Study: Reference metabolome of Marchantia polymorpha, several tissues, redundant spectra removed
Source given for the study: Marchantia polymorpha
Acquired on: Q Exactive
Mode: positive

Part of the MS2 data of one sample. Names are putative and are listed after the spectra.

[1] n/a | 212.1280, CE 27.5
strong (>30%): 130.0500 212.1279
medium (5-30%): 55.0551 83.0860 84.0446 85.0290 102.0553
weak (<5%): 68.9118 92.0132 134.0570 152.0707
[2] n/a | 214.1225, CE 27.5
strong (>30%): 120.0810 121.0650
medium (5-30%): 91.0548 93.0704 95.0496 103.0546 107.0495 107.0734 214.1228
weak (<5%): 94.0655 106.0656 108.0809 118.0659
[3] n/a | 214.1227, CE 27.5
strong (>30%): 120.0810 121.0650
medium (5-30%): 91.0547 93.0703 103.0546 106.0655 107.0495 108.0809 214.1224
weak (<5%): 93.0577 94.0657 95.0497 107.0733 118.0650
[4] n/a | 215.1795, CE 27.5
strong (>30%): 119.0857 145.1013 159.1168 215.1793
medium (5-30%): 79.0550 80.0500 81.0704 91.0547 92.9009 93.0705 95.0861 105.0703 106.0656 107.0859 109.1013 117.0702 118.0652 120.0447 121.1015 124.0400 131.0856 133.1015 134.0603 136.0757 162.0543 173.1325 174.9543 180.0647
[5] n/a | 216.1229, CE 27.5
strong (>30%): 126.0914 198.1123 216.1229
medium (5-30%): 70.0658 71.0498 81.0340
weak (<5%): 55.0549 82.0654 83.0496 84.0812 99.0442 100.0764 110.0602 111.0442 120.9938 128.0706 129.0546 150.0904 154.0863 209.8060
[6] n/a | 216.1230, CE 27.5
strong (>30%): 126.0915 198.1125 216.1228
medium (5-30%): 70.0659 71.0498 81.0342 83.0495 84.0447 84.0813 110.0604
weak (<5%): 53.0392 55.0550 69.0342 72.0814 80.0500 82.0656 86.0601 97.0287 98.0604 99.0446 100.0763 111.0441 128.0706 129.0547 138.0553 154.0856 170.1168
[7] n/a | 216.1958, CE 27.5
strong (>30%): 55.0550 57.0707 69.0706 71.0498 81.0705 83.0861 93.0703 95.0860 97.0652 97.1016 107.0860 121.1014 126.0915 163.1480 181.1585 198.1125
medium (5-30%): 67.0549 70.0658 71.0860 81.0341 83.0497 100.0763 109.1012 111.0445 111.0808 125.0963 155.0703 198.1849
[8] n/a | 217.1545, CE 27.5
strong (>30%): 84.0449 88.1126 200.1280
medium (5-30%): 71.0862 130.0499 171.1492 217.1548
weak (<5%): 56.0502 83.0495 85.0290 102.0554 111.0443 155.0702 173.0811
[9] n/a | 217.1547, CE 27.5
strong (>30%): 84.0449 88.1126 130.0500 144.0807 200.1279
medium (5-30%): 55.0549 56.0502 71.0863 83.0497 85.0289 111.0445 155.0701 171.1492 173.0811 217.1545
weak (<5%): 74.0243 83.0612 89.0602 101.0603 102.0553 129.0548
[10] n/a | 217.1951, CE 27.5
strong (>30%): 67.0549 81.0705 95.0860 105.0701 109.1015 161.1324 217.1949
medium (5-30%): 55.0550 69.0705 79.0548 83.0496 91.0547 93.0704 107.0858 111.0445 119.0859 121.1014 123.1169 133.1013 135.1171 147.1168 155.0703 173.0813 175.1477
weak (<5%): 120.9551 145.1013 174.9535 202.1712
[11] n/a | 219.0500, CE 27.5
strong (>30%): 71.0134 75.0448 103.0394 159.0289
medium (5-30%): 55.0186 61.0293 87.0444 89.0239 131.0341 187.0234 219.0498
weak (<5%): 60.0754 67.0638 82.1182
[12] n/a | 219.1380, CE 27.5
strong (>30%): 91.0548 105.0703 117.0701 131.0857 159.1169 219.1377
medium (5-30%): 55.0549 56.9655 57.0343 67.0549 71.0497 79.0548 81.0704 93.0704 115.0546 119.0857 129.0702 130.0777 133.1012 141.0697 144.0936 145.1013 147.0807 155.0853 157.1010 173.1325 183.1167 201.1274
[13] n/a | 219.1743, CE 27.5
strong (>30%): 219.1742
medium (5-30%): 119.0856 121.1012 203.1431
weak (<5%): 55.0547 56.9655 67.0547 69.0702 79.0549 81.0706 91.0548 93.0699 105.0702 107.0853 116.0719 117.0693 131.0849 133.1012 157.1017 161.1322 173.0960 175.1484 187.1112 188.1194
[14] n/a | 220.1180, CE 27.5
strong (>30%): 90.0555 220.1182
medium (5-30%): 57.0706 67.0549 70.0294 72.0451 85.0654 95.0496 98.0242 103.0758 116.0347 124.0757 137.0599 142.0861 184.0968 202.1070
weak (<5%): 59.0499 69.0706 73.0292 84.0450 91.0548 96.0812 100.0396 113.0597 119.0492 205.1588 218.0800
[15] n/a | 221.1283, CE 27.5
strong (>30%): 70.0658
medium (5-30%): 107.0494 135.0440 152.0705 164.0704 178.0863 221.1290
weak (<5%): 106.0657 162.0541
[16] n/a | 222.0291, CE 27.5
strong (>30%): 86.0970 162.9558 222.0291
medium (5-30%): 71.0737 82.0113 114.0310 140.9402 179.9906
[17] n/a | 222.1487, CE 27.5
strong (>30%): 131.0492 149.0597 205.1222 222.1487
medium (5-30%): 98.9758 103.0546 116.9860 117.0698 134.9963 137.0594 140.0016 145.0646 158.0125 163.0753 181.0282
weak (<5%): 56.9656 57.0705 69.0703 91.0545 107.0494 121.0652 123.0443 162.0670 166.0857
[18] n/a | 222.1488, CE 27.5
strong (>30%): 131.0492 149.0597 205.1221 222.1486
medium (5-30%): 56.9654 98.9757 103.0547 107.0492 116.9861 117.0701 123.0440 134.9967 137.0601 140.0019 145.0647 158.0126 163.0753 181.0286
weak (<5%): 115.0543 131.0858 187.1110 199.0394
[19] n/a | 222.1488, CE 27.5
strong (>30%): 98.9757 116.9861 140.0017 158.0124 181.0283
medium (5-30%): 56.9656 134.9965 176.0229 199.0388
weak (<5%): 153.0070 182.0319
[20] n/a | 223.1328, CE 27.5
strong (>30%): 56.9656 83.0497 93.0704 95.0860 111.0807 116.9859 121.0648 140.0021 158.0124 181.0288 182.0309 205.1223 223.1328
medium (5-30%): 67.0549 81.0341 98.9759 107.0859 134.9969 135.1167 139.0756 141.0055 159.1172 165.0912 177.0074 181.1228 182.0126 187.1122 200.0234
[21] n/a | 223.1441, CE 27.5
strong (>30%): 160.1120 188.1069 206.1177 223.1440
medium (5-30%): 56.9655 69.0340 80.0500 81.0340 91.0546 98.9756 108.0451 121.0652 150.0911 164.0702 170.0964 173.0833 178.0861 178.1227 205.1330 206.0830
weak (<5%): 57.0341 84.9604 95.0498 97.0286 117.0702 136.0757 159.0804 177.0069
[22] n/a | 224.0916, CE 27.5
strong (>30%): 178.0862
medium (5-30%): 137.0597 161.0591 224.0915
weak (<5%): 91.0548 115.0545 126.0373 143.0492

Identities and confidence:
1 (212.1280): Ion formula C11H18NO3+; adduct and structure open.
Candidates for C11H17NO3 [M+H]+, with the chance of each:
  0.10 1-cyclohexyl-5-oxopyrrolidine-2-carboxylic acid, O=C(O)C1CCC(=O)N1C1CCCCC1
  0.06 cyclohexyl (2S)-5-oxopyrrolidine-2-carboxylate, O=C1CCC(C(=O)OC2CCCCC2)N1
  0.04 C=CCCCCOC(=O)C1CCC(=O)N1 (in silico)
  0.80 not listed
Peak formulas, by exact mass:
  55.0551 C4H7+ (C7H11NO3 lost)
  83.0860 C6H11+ (C5H7NO3 lost)
  84.0446 C4H6NO+ (C7H12O2 lost)
  85.0290 C4H5O2+ (C7H13NO lost)
  102.0553 C4H8NO2+ (C7H10O lost)
  130.0500 C5H8NO3+ (C6H10 lost)
  212.1279 C11H18NO3+ precursor
2 (214.1225): Likely formula C14H15NO ([M+H]+, ion C14H16NO+). Likely class: Stilbenes.
Candidates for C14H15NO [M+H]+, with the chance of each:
  0.13 4-[2-(2-aminophenyl)ethyl]phenol, Nc1ccccc1CCc1ccc(O)cc1
  0.03 4-[2-(4-aminophenyl)ethyl]phenol, Nc1ccc(CCc2ccc(O)cc2)cc1
  0.84 not listed
Peak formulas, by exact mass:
  91.0548 C7H7+ (C7H9NO lost)
  93.0704 C7H9+ (C7H7NO lost)
  95.0496 C6H7O+ (C8H9N lost)
  103.0546 C8H7+ (C6H9NO lost)
  106.0656 C7H8N+ (C7H8O lost)
  107.0495 C7H7O+ (C7H9N lost)
  108.0809 C7H10N+ (C7H6O lost)
  120.0810 C8H10N+ (C6H6O lost)
  121.0650 C8H9O+ (C6H7N lost)
  214.1228 C14H16NO+ precursor
3 (214.1227): Likely formula C14H15NO ([M+H]+, ion C14H16NO+).
Candidates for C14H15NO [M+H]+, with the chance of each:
  0.13 4-[2-(2-aminophenyl)ethyl]phenol, Nc1ccccc1CCc1ccc(O)cc1
  0.03 4-[2-(4-aminophenyl)ethyl]phenol, Nc1ccc(CCc2ccc(O)cc2)cc1
  0.84 not listed
Peak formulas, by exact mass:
  91.0547 C7H7+ (C7H9NO lost)
  93.0703 C7H9+ (C7H7NO lost)
  95.0497 C6H7O+ (C8H9N lost)
  103.0546 C8H7+ (C6H9NO lost)
  106.0655 C7H8N+ (C7H8O lost)
  107.0495 C7H7O+ (C7H9N lost)
  108.0809 C7H10N+ (C7H6O lost)
  120.0810 C8H10N+ (C6H6O lost)
  121.0650 C8H9O+ (C6H7N lost)
  214.1224 C14H16NO+ precursor
4 (215.1795): Ion formula C16H23+; adduct and structure open.
Peak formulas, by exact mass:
  79.0550 C6H7+ (C10H16 lost)
  81.0704 C6H9+ (C10H14 lost)
  91.0547 C7H7+ (C9H16 lost)
  93.0705 C7H9+ (C9H14 lost)
  95.0861 C7H11+ (C9H12 lost)
  105.0703 C8H9+ (C8H14 lost)
  107.0859 C8H11+ (C8H12 lost)
  109.1013 C8H13+ (C8H10 lost)
  117.0702 C9H9+ (C7H14 lost)
  119.0857 C9H11+ (C7H12 lost)
  121.1015 C9H13+ (C7H10 lost)
  131.0856 C10H11+ (C6H12 lost)
  133.1015 C10H13+ (C6H10 lost)
  145.1013 C11H13+ (C5H10 lost)
  159.1168 C12H15+ (C4H8 lost)
  173.1325 C13H17+ (C3H6 lost)
  215.1793 C16H23+ precursor
5 (216.1229): Ion formula C10H18NO4+; adduct and structure open.
Peak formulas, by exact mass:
  70.0658 C4H8N+ (C6H10O4 lost)
  71.0498 C4H7O+ (C6H11NO3 lost)
  81.0340 C5H5O+ (C5H13NO3 lost)
  82.0654 C5H8N+ (C5H10O4 lost)
  84.0812 C5H10N+ (C5H8O4 lost)
  100.0764 C5H10NO+ (C5H8O3 lost)
  110.0602 C6H8NO+ (C4H10O3 lost)
  111.0442 C6H7O2+ (C4H11NO2 lost)
  126.0914 C7H12NO+ (C3H6O3 lost)
  129.0546 C6H9O3+ (C4H9NO lost)
  154.0863 C8H12NO2+ (C2H6O2 lost)
  198.1123 C10H16NO3+ (H2O lost)
  216.1229 C10H18NO4+ precursor
6 (216.1230): Ion formula C10H18NO4+; adduct and structure open.
Peak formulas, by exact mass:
  69.0342 C4H5O+ (C6H13NO3 lost)
  70.0659 C4H8N+ (C6H10O4 lost)
  71.0498 C4H7O+ (C6H11NO3 lost)
  72.0814 C4H10N+ (C6H8O4 lost)
  81.0342 C5H5O+ (C5H13NO3 lost)
  82.0656 C5H8N+ (C5H10O4 lost)
  83.0495 C5H7O+ (C5H11NO3 lost)
  84.0447 C4H6NO+ (C6H12O3 lost)
  84.0813 C5H10N+ (C5H8O4 lost)
  97.0287 C5H5O2+ (C5H13NO2 lost)
  98.0604 C5H8NO+ (C5H10O3 lost)
  99.0446 C5H7O2+ (C5H11NO2 lost)
  100.0763 C5H10NO+ (C5H8O3 lost)
  110.0604 C6H8NO+ (C4H10O3 lost)
  111.0441 C6H7O2+ (C4H11NO2 lost)
  126.0915 C7H12NO+ (C3H6O3 lost)
  128.0706 C6H10NO2+ (C4H8O2 lost)
  129.0547 C6H9O3+ (C4H9NO lost)
  198.1125 C10H16NO3+ (H2O lost)
  216.1228 C10H18NO4+ precursor
7 (216.1958): Ion formula C12H26NO2+; adduct and structure open.
Candidates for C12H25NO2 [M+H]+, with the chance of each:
  0.15 12-hydroxydodecanamide, NC(=O)CCCCCCCCCCCO
  0.07 3-hydroxydodecanamide, CCCCCCCCCC(O)CC(N)=O
  0.78 not listed
Peak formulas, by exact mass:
  55.0550 C4H7+ (C8H19NO2 lost)
  57.0707 C4H9+ (C8H17NO2 lost)
  67.0549 C5H7+ (C7H19NO2 lost)
  69.0706 C5H9+ (C7H17NO2 lost)
  70.0658 C4H8N+ (C8H18O2 lost)
  71.0498 C4H7O+ (C8H19NO lost)
  71.0860 C5H11+ (C7H15NO2 lost)
  81.0341 C5H5O+ (C7H21NO lost)
  81.0705 C6H9+ (C6H17NO2 lost)
  83.0497 C5H7O+ (C7H19NO lost)
  83.0861 C6H11+ (C6H15NO2 lost)
  93.0703 C7H9+ (C5H17NO2 lost)
  95.0860 C7H11+ (C5H15NO2 lost)
  97.0652 C6H9O+ (C6H17NO lost)
  97.1016 C7H13+ (C5H13NO2 lost)
  100.0763 C5H10NO+ (C7H16O lost)
  107.0860 C8H11+ (C4H15NO2 lost)
  109.1012 C8H13+ (C4H13NO2 lost)
  111.0808 C7H11O+ (C5H15NO lost)
  121.1014 C9H13+ (C3H13NO2 lost)
  163.1480 C12H19+ (2 H2O + NH3 lost)
  181.1585 C12H21O+ (H2O + NH3 lost)
  198.1849 C12H24NO+ (H2O lost)
8 (217.1545): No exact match. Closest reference: Theanine, CCN=C(O)CCC(N)C(=O)O ([M+H]+ 175.1077), shifted by +42.0470 (+C3H6). Formula C10H20N2O3, [M+H]+. The scaffold is a hypothesis.
Peak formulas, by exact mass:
  56.0502 C3H6N+ (C7H15NO3 lost)
  84.0449 C4H6NO+ (C6H15NO2 lost)
  85.0290 C4H5O2+ (C6H16N2O lost)
  88.1126 C5H14N+ (C5H7NO3 lost)
  130.0499 C5H8NO3+ (C5H13N lost)
  171.1492 C9H19N2O+ (CH2O2 lost)
  200.1280 C10H18NO3+ (NH3 lost)
  217.1548 C10H21N2O3+ precursor
9 (217.1547): Likely formula C10H20N2O3 ([M+H]+, ion C10H21N2O3+). Likely class: Carboxylic acids and derivatives.
Candidates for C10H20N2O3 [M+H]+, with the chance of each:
  0.17 2-amino-5-oxo-5-(pentylamino)pentanoic acid, CCCCCNC(=O)CCC(N)C(=O)O
  0.08 CC(C)CCNC(=O)CCC(N)C(=O)O (in silico)
  0.05 2-amino-5-(2-methylbutylamino)-5-oxopentanoic acid, CCC(C)CNC(=O)CCC(N)C(=O)O (in silico)
  0.70 not listed
Peak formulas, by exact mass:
  55.0549 C4H7+ (C6H14N2O3 lost)
  56.0502 C3H6N+ (C7H15NO3 lost)
  71.0863 C5H11+ (C5H10N2O3 lost)
  83.0497 C5H7O+ (C5H14N2O2 lost)
  84.0449 C4H6NO+ (C6H15NO2 lost)
  85.0289 C4H5O2+ (C6H16N2O lost)
  88.1126 C5H14N+ (C5H7NO3 lost)
  102.0553 C4H8NO2+ (C6H13NO lost)
  111.0445 C6H7O2+ (C4H14N2O lost)
  130.0500 C5H8NO3+ (C5H13N lost)
  171.1492 C9H19N2O+ (CH2O2 lost)
  200.1279 C10H18NO3+ (NH3 lost)
  217.1545 C10H21N2O3+ precursor
10 (217.1951): Ion formula C16H25+; adduct and structure open.
Peak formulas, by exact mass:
  55.0550 C4H7+ (C12H18 lost)
  67.0549 C5H7+ (C11H18 lost)
  69.0705 C5H9+ (C11H16 lost)
  79.0548 C6H7+ (C10H18 lost)
  81.0705 C6H9+ (C10H16 lost)
  91.0547 C7H7+ (C9H18 lost)
  93.0704 C7H9+ (C9H16 lost)
  95.0860 C7H11+ (C9H14 lost)
  105.0701 C8H9+ (C8H16 lost)
  107.0858 C8H11+ (C8H14 lost)
  109.1015 C8H13+ (C8H12 lost)
  119.0859 C9H11+ (C7H14 lost)
  121.1014 C9H13+ (C7H12 lost)
  123.1169 C9H15+ (C7H10 lost)
  133.1013 C10H13+ (C6H12 lost)
  135.1171 C10H15+ (C6H10 lost)
  145.1013 C11H13+ (C5H12 lost)
  147.1168 C11H15+ (C5H10 lost)
  161.1324 C12H17+ (C4H8 lost)
  175.1477 C13H19+ (C3H6 lost)
  217.1949 C16H25+ precursor
11 (219.0500): Likely formula C8H10O7 ([M+H]+, ion C8H11O7+).
Peak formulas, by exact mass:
  55.0186 C3H3O+ (C5H8O6 lost)
  61.0293 C2H5O2+ (C6H6O5 lost)
  71.0134 C3H3O2+ (C5H8O5 lost)
  75.0448 C3H7O2+ (C5H4O5 lost)
  87.0444 C4H7O2+ (C4H4O5 lost)
  89.0239 C3H5O3+ (C5H6O4 lost)
  103.0394 C4H7O3+ (C4H4O4 lost)
  131.0341 C5H7O4+ (C3H4O3 lost)
  159.0289 C6H7O5+ (C2H4O2 lost)
  187.0234 C7H7O6+ (CH4O lost)
  219.0498 C8H11O7+ precursor
12 (219.1380): Ion formula C14H19O2+; adduct and structure open.
Peak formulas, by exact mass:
  55.0549 C4H7+ (C10H12O2 lost)
  57.0343 C3H5O+ (C11H14O lost)
  67.0549 C5H7+ (C9H12O2 lost)
  71.0497 C4H7O+ (C10H12O lost)
  79.0548 C6H7+ (C8H12O2 lost)
  81.0704 C6H9+ (C8H10O2 lost)
  91.0548 C7H7+ (C7H12O2 lost)
  93.0704 C7H9+ (C7H10O2 lost)
  105.0703 C8H9+ (C6H10O2 lost)
  115.0546 C9H7+ (C5H12O2 lost)
  117.0701 C9H9+ (C5H10O2 lost)
  119.0857 C9H11+ (C5H8O2 lost)
  129.0702 C10H9+ (C4H10O2 lost)
  131.0857 C10H11+ (C4H8O2 lost)
  133.1012 C10H13+ (C4H6O2 lost)
  141.0697 C11H9+ (C3H10O2 lost)
  145.1013 C11H13+ (C3H6O2 lost)
  147.0807 C10H11O+ (C4H8O lost)
  155.0853 C12H11+ (C2H8O2 lost)
  157.1010 C12H13+ (C2H6O2 lost)
  159.1169 C12H15+ (C2H4O2 lost)
  173.1325 C13H17+ (CH2O2 lost)
  183.1167 C14H15+ (2 H2O lost)
  201.1274 C14H17O+ (H2O lost)
  219.1377 C14H19O2+ precursor
13 (219.1743): Ion formula C15H23O+; adduct and structure open.
Peak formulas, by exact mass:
  55.0547 C4H7+ (C11H16O lost)
  67.0547 C5H7+ (C10H16O lost)
  69.0702 C5H9+ (C10H14O lost)
  79.0549 C6H7+ (C9H16O lost)
  81.0706 C6H9+ (C9H14O lost)
  91.0548 C7H7+ (C8H16O lost)
  93.0699 C7H9+ (C8H14O lost)
  105.0702 C8H9+ (C7H14O lost)
  107.0853 C8H11+ (C7H12O lost)
  117.0693 C9H9+ (C6H14O lost)
  119.0856 C9H11+ (C6H12O lost)
  121.1012 C9H13+ (C6H10O lost)
  133.1012 C10H13+ (C5H10O lost)
  157.1017 C12H13+ (C3H10O lost)
  161.1322 C12H17+ (C3H6O lost)
  175.1484 C13H19+ (C2H4O lost)
  203.1431 C14H19O+ (CH4 lost)
  219.1742 C15H23O+ precursor
14 (220.1180): C9H17NO5, seen as [M+H]+. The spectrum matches pantothenic acid, CC(C)(CO)C(O)C(=O)NCCC(=O)O (MSI level 2).
Peak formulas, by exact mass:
  57.0706 C4H9+ (C5H9NO5 lost)
  59.0499 C3H7O+ (C6H11NO4 lost)
  67.0549 C5H7+ (C4H11NO5 lost)
  69.0706 C5H9+ (C4H9NO5 lost)
  70.0294 C3H4NO+ (C6H14O4 lost)
  72.0451 C3H6NO+ (C6H12O4 lost)
  73.0292 C3H5O2+ (C6H13NO3 lost)
  85.0654 C5H9O+ (C4H9NO4 lost)
  90.0555 C3H8NO2+ (C6H10O3 lost)
  95.0496 C6H7O+ (C3H11NO4 lost)
  96.0812 C6H10N+ (C3H8O5 lost)
  98.0242 C4H4NO2+ (C5H14O3 lost)
  100.0396 C4H6NO2+ (C5H12O3 lost)
  103.0758 C5H11O2+ from *C(O)C(C)(C)CO
  113.0597 C6H9O2+ (C3H9NO3 lost)
  116.0347 C4H6NO3+ from *C(=O)NCCC(=O)O
  124.0757 C7H10NO+ (C2H8O4 lost)
  142.0861 C7H12NO2+ (C2H6O3 lost)
  184.0968 C9H14NO3+ (2 H2O lost)
  202.1070 C9H16NO4+ (H2O lost)
  220.1182 C9H18NO5+ precursor
15 (221.1283): Ion formula C12H17N2O2+; adduct and structure open.
Peak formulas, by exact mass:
  70.0658 C4H8N+ (C8H9NO2 lost)
  107.0494 C7H7O+ (C5H10N2O lost)
  135.0440 C8H7O2+ (C4H10N2 lost)
  152.0705 C8H10NO2+ (C4H7N lost)
  164.0704 C9H10NO2+ (C3H7N lost)
  178.0863 C10H12NO2+ (C2H5N lost)
  221.1290 C12H17N2O2+ precursor
16 (222.0291): C5H14NO4P, seen as [M+K]+; assigned to Phosphocholine, C[N+](C)(C)CCOP(=O)([O-])O.
Candidates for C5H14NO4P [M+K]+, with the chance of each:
  0.90 Phosphocholine, C[N+](C)(C)CCOP(=O)([O-])O
  0.10 not listed
Peak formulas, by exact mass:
  86.0970 C5H12N+ (H2KO4P lost)
  162.9558 C2H5KO4P+ (C3H9N lost)
  222.0291 C5H14KNO4P+ precursor
17 (222.1487): Ion formula C13H20NO2+; adduct and structure open.
Peak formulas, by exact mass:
  103.0546 C8H7+ (C5H13NO2 lost)
  107.0494 C7H7O+ (C6H13NO lost)
  117.0698 C9H9+ (C4H11NO2 lost)
  137.0594 C8H9O2+ (C5H11N lost)
  145.0646 C10H9O+ (C3H11NO lost)
  149.0597 C9H9O2+ (C4H11N lost)
  163.0753 C10H11O2+ (C3H9N lost)
  205.1222 C13H17O2+ (NH3 lost)
  222.1487 C13H20NO2+ precursor
18 (222.1488): Ion formula C13H20NO2+; adduct and structure open.
Peak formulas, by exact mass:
  103.0547 C8H7+ (C5H13NO2 lost)
  107.0492 C7H7O+ (C6H13NO lost)
  117.0701 C9H9+ (C4H11NO2 lost)
  123.0440 C7H7O2+ (C6H13N lost)
  137.0601 C8H9O2+ (C5H11N lost)
  145.0647 C10H9O+ (C3H11NO lost)
  149.0597 C9H9O2+ (C4H11N lost)
  163.0753 C10H11O2+ (C3H9N lost)
  205.1221 C13H17O2+ (NH3 lost)
  222.1486 C13H20NO2+ precursor
19 (222.1488): No confident match or formula.
20 (223.1328): Ion formula C13H19O3+; adduct and structure open.
Peak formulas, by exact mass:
  67.0549 C5H7+ (C8H12O3 lost)
  81.0341 C5H5O+ (C8H14O2 lost)
  83.0497 C5H7O+ (C8H12O2 lost)
  93.0704 C7H9+ (C6H10O3 lost)
  95.0860 C7H11+ (C6H8O3 lost)
  107.0859 C8H11+ (C5H8O3 lost)
  111.0807 C7H11O+ (C6H8O2 lost)
  121.0648 C8H9O+ (C5H10O2 lost)
  135.1167 C10H15+ (C3H4O3 lost)
  139.0756 C8H11O2+ (C5H8O lost)
  159.1172 C12H15+ (CH2O2 + H2O lost)
  165.0912 C10H13O2+ (C3H6O lost)
  181.1228 C11H17O2+ (C2H2O lost)
  187.1122 C13H15O+ (2 H2O lost)
  205.1223 C13H17O2+ (H2O lost)
  223.1328 C13H19O3+ precursor
21 (223.1441): Ion formula C12H19N2O2+; adduct and structure open.
Peak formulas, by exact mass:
  57.0341 C3H5O+ (C9H14N2O lost)
  69.0340 C4H5O+ (C8H14N2O lost)
  80.0500 C5H6N+ (C7H13NO2 lost)
  81.0340 C5H5O+ (C7H14N2O lost)
  91.0546 C7H7+ (C5H12N2O2 lost)
  95.0498 C6H7O+ (C6H12N2O lost)
  97.0286 C5H5O2+ (C7H14N2 lost)
  108.0451 C6H6NO+ (C6H13NO lost)
  117.0702 C9H9+ (C3H10N2O2 lost)
  121.0652 C8H9O+ (C4H10N2O lost)
  136.0757 C8H10NO+ (C4H9NO lost)
  150.0911 C9H12NO+ (C3H7NO lost)
  159.0804 C11H11O+ (CH8N2O lost)
  160.1120 C11H14N+ (CH5NO2 lost)
  164.0702 C9H10NO2+ (C3H9N lost)
  170.0964 C12H12N+ (2 H2O + NH3 lost)
  173.0833 C11H11NO+•
  178.0861 C10H12NO2+ (C2H7N lost)
  178.1227 C11H16NO+ (CH3NO lost)
  188.1069 C12H14NO+ (H2O + NH3 lost)
  206.1177 C12H16NO2+ (NH3 lost)
  223.1440 C12H19N2O2+ precursor
22 (224.0916): Likely formula C11H13NO4 ([M+H]+, ion C11H14NO4+).
Candidates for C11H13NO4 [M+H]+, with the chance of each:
  0.49 CC1(C(=O)O)NCCc2cc(O)c(O)cc21
  0.14 CC1NC(C(=O)O)Cc2cc(O)c(O)cc21
  0.37 not listed
Peak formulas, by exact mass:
  137.0597 C8H9O2+ (C3H5NO2 lost)
  178.0862 C10H12NO2+ (CH2O2 lost)
  224.0915 C11H14NO4+ precursor
